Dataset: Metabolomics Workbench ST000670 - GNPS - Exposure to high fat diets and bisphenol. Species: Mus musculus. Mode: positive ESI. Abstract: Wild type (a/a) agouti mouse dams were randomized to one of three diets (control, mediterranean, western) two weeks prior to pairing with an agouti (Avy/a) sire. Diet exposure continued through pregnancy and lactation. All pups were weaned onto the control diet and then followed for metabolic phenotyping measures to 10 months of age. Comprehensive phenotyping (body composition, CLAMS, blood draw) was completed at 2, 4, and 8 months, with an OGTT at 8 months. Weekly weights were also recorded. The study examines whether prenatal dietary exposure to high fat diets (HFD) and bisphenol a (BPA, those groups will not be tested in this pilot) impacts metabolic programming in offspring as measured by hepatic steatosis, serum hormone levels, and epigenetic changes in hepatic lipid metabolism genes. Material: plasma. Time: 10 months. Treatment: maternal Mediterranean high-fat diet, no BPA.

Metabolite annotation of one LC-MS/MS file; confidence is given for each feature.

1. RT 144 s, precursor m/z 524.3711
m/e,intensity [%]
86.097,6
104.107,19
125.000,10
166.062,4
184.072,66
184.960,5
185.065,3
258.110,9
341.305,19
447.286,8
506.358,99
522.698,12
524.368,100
Level 3: LPC 18:0 | C26H54NO7P | [M+H]+.
Peak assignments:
524.368 precursor
506.358 C26H53NO6P+ (loss of H2O)
447.286 C23H44O6P+ (loss of C3H11NO)
341.305 C21H41O3+
258.110 C8H21NO6P+
184.072 C5H15NO4P+
166.062 C5H13NO3P+
125.000 C2H6O4P+
104.107 C5H14NO+
86.097 C5H12N+

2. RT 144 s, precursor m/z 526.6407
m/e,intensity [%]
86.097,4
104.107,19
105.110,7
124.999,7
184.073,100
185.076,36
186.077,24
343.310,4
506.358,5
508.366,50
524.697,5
No confident match or formula.

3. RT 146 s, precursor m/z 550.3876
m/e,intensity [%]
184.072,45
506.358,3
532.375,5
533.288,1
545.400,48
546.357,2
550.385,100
[M+H]+ of LPC 20:1, C28H56NO7P (rule-based lipid annotation).
Peak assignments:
550.385 precursor
532.375 C28H55NO6P+ (loss of H2O)
506.358 C26H53NO6P+ (loss of C2H4O)
184.072 C5H15NO4P+

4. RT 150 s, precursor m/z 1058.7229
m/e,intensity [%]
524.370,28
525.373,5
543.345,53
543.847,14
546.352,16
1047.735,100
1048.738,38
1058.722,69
No annotation.

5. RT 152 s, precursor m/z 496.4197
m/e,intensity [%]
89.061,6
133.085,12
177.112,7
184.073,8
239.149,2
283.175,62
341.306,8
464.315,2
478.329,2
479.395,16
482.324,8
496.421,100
Ion C26H58NO7+, likely [M+NH4]+ of C26H54O7; structure open.
Peak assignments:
496.421 precursor
479.395 C26H55O7+ (loss of NH3)
283.175 C12H27O7+
Structure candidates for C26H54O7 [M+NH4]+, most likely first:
3,6,9,12,15,18-Hexaoxadotriacontan-1-ol, CCCCCCCCCCCCCCOCCOCCOCCOCCOCCOCCO 30%
CCCCCCCCCCCCC(C)OCCOCCOCCOCCOCCOCCO (in silico) 7%
other 63%

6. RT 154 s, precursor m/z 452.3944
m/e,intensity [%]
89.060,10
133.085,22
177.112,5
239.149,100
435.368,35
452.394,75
Ion C24H54NO6+, likely [M+NH4]+ of C24H50O6; structure open.
Peak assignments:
452.394 precursor
435.368 C24H51O6+ (loss of NH3)
239.149 C10H23O6+
Structure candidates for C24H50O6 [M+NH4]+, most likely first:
CCCCCCCCCCCCCCOCCOCCOCCOCCOCCO 43%
CCCCCCCCCCCCC(C)OCCOCCOCCOCCOCCO (in silico) 5%
other 52%

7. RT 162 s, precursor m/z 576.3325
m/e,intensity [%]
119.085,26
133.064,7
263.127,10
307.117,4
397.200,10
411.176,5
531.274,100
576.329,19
Unknown.

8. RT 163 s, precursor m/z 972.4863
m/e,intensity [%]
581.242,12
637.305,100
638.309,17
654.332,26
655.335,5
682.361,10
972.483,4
Unknown.

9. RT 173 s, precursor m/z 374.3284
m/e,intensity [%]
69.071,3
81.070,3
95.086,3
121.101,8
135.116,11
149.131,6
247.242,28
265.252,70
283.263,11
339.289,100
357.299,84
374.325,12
Lipid MG 18:1 (C21H40O4, [M+NH4]+); chains and positions are not fixed.
Peak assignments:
374.325 precursor
357.299 C21H41O4+ (loss of NH3)
339.289 C21H39O3+ (loss of H2O + NH3)
283.263 C18H35O2+ (loss of C3H9NO2)
265.252 C18H33O+
247.242 C18H31+
135.116 C10H15+
121.101 C9H13+

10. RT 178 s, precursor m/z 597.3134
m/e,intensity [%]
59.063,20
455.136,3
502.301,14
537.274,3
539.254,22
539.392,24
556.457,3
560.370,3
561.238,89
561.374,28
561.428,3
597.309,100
Unknown.

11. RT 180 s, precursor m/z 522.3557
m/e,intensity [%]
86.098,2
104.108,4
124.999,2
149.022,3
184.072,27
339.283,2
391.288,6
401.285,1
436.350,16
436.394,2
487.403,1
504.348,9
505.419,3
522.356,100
Level 3: LPC 18:1 | C26H52NO7P | [M+H]+. Double-bond position and branching are not determined.
Peak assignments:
522.356 precursor
504.348 C26H51NO6P+ (loss of H2O)
391.288 C24H39O4+
149.022 C8H5O3+
124.999 C2H6O4P+
104.108 C5H14NO+

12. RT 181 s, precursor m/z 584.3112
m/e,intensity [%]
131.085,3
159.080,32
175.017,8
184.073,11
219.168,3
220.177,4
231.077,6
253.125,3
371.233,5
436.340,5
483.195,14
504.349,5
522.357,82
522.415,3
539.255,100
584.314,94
Unknown.

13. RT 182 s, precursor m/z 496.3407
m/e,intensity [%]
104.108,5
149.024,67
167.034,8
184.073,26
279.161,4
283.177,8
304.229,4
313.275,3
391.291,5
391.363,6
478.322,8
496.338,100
[M+H]+ of LPC 16:0, C24H50NO7P (rule-based lipid annotation).
Peak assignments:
496.338 precursor
313.275 C19H37O3+
184.073 C5H15NO4P+
167.034 C8H7O4+
149.024 C8H5O3+
104.108 C5H14NO+

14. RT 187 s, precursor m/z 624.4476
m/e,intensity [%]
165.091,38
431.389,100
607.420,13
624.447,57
Ion C35H62NO8+, likely [M+NH4]+ of C35H58O8; structure open. Likely class: Prenol lipids.
Peak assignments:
624.447 precursor
607.420 C35H59O8+ (loss of NH3)
431.389 C29H51O2+
165.091 C10H13O2+
Structure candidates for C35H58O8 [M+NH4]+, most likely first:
Cc1c(C)c2c(c(C)c1OC1OC(C(=O)O)C(O)C(O)C1O)CCC(C)(CCCC(C)CCCC(C)CCCC(C)C)O2 (in silico) 23%
other 77%

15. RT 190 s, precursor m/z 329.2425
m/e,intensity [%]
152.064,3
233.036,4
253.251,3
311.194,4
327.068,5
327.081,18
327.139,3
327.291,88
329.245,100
Not annotated.

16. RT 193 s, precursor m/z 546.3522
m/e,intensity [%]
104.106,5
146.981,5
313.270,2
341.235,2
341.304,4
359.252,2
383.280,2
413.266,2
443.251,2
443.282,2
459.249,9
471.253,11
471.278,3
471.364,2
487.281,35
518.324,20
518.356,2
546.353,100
Ion C26H54NNaO7P+, likely [M+Na]+ of C26H54NO7P; structure open.
Peak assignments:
546.353 precursor
518.356 C25H54NNaO6P+ (loss of CO)
518.324 C24H50NNaO7P+ (loss of C2H4)
487.281 C23H45NaO7P+ (loss of C3H9N)
459.249 C21H41NaO7P+ (loss of C5H13N)
443.251 C21H41NaO6P+
341.304 C21H41O3+
146.981 C2H5NaO4P+
104.106 C5H14NO+

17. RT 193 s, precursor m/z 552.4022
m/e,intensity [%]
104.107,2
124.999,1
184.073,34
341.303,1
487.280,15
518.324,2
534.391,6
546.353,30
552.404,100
LPC 20:0, C28H58NO7P, [M+H]+; lysophosphatidylcholine by its class-specific fragments.
Peak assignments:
552.404 precursor
534.391 C28H57NO6P+ (loss of H2O)
184.073 C5H15NO4P+
104.107 C5H14NO+

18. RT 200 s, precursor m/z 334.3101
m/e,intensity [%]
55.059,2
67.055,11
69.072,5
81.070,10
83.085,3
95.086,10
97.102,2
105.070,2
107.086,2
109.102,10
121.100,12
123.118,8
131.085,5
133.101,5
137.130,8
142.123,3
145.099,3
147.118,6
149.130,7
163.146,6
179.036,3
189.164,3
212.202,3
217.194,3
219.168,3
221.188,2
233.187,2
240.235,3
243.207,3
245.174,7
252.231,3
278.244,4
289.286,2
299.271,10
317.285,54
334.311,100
Ion formula C22H40NO+; adduct and structure open.
Peak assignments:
334.311 precursor
317.285 C22H37O+ (loss of NH3)
299.271 C22H35+ (loss of H2O + NH3)
252.231 C16H30NO+ (loss of C6H10)
240.235 C15H30NO+ (loss of C7H10)
217.194 C16H25+
212.202 C13H26NO+
189.164 C14H21+
147.118 C11H15+
142.123 C8H16NO+
133.101 C10H13+
131.085 C10H11+
123.118 C9H15+
121.100 C9H13+
109.102 C8H13+
95.086 C7H11+
83.085 C6H11+
81.070 C6H9+
67.055 C5H7+
